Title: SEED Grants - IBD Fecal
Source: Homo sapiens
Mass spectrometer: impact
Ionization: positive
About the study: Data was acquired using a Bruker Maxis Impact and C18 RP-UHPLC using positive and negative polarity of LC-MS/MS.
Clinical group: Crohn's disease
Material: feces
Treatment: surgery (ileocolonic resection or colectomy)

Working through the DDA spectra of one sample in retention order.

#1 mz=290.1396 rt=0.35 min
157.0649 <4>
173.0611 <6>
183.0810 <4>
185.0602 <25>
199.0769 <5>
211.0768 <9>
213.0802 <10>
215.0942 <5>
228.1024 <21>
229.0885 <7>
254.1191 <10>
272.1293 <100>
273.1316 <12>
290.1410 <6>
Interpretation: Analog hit: Nalbuphine | Oc1ccc2c3c1OC1C(O)CCC4(O)C(C2)N(CC2CCC2)CCC314 | [M+H]+ | delta -68.0626 | -C5H8. (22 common, 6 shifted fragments) Formula C16H19NO4, [M+H]+. The link is tentative.

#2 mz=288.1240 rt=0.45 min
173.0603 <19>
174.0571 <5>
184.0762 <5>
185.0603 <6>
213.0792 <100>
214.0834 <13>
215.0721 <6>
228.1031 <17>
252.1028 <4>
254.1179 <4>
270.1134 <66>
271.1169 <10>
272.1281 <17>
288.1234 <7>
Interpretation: Peaks explained: 270.1134 C16H16NO3+, 173.0603 C11H9O2+. Likely formula C16H17NO4 ([M+H]+, ion C16H18NO4+). Estimated probability 0.94.
Possible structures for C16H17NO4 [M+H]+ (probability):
- Noroxymorphone, O=C1CCC2(O)C3Cc4ccc(O)c5c4C2(CCN3)C1O5 46%
- CN1CC23c4c5ccc(O)c4OC2C(=O)CCC3(O)C1C5 13%
- O=C1CCC2(O)C3NCC34CC2(C1)c1c4ccc(O)c1O 5%
- O=C1CCC2(O)C3Cc4c(cc(O)c5c4O5)C2(CCN3)C1 5%
- not listed 31%

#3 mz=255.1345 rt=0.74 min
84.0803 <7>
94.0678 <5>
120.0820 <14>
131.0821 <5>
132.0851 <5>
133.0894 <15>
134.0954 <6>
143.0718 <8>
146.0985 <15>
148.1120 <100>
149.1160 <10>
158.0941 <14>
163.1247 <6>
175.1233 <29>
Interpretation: Likely formula C12H18N2O4 ([M+H]+, ion C12H19N2O4+). Estimated probability 0.91.
Possible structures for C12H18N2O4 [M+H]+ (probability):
- pyrraline, NC(CCCCn1c(C=O)ccc1CO)C(=O)O 30%
- not listed 70%

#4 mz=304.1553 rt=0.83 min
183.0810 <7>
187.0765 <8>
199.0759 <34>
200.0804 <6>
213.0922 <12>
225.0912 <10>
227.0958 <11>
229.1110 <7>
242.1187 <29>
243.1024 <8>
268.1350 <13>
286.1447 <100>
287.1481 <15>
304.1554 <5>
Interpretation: Peaks explained: 286.1447 C17H20NO3+, 199.0759 C13H11O2+. Likely formula C17H21NO4 ([M+H]+, ion C17H22NO4+). Likely class: Phenanthrenes and derivatives. Estimated probability 0.98.
Possible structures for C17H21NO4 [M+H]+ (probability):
- nor-6-Oxycodol, COc1ccc2c3c1OC1C(O)CCC4(O)C(C2)NCCC314 38%
- Hydromorphinol, CN1CCC23c4c5ccc(O)c4OC2C(O)CCC3(O)C1C5 11%
- COc1ccc2c(c1O)C13CCNC(C2)C1(O)CCC(=O)C3 7%
- not listed 44%

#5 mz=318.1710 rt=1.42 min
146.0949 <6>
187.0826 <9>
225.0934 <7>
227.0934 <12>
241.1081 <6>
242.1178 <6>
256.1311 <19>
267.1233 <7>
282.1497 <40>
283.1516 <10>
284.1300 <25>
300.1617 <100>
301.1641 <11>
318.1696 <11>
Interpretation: Ion formula C18H24NO4+; adduct and structure open. Estimated probability 1.00.

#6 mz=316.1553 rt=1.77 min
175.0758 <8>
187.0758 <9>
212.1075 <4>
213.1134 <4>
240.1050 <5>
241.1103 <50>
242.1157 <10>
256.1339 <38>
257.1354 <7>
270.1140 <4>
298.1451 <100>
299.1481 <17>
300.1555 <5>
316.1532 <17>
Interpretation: Fragment formulas: 298.1451 C18H20NO3+, 256.1339 C16H18NO2+, 213.1134 C11H17O4+, 212.1075 C14H14NO+, 187.0758 C12H11O2+, 175.0758 C11H11O2+. Putatively oxycodone (C18H21NO4, [M+H]+): C12Cc3ccc(OC)c4c3C3(CCN1C)C(O4)C(=O)CCC23O A positional isomer or stereoisomer could give the same spectrum.

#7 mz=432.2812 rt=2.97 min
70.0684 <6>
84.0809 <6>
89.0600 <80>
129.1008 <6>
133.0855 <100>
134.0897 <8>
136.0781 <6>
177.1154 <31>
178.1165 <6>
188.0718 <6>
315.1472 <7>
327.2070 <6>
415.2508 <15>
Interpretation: Ion formula C18H42NO10+; adduct and structure open. Likely class: Organooxygen compounds. Estimated probability 1.00.

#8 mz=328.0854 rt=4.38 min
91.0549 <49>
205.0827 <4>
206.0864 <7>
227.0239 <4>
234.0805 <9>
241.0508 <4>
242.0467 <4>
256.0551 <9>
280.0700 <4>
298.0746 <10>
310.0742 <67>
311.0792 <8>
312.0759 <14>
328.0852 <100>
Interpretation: Likely formula C17H14ClN3O2 ([M+H]+, ion C17H15ClN3O2+). Estimated probability 0.94.
Possible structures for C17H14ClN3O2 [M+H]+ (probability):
- Cc1nnc(CO)n1-c1ccc(Cl)cc1C(=O)c1ccccc1 48%
- not listed 52%

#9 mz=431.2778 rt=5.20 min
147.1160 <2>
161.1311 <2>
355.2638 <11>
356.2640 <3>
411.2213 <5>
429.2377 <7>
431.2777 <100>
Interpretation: [M+Na]+ of C24H40O5: cholic acid, CC(CCC(=O)O)C1CCC2C3C(O)CC4CC(O)CCC4(C)C3CC(O)C12C, or an isomer much like it. Estimated probability 0.95.
Possible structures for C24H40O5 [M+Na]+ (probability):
- cholic acid, CC(CCC(=O)O)C1CCC2C3C(O)CC4CC(O)CCC4(C)C3CC(O)C12C 39%
- 1,3,12-Trihydroxycholan-24-oic acid, CC(CCC(=O)O)C1CCC2C3CCC4CC(O)CC(O)C4(C)C3CC(O)C12C 9%
- 3alpha,11beta,12beta-Trihydroxy-5beta-cholan-24-oic Acid, CC(CCC(=O)O)C1CCC2C3CCC4CC(O)CCC4(C)C3C(O)C(O)C12C 7%
- 3alpha,12alpha,15alpha-Trihydroxy-5beta-cholan-24-oic Acid, CC(CCC(=O)O)C1CC(O)C2C3CCC4CC(O)CCC4(C)C3CC(O)C12C 5%
- 3alpha,12alpha,16alpha-Trihydroxy-5beta-cholan-24-oic Acid, CC(CCC(=O)O)C1C(O)CC2C3CCC4CC(O)CCC4(C)C3CC(O)C21C 4%
- not listed 36%

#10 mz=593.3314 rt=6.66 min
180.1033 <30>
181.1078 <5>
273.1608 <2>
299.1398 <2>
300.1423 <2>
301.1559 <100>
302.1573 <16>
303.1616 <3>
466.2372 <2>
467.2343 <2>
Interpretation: Fragments: 301.1559 C17H21N2O3+, 180.1033 C10H14NO2+. Ion formula C33H45N4O6+; adduct and structure open. Likely class: Tetrapyrroles and derivatives. Estimated probability 1.00.
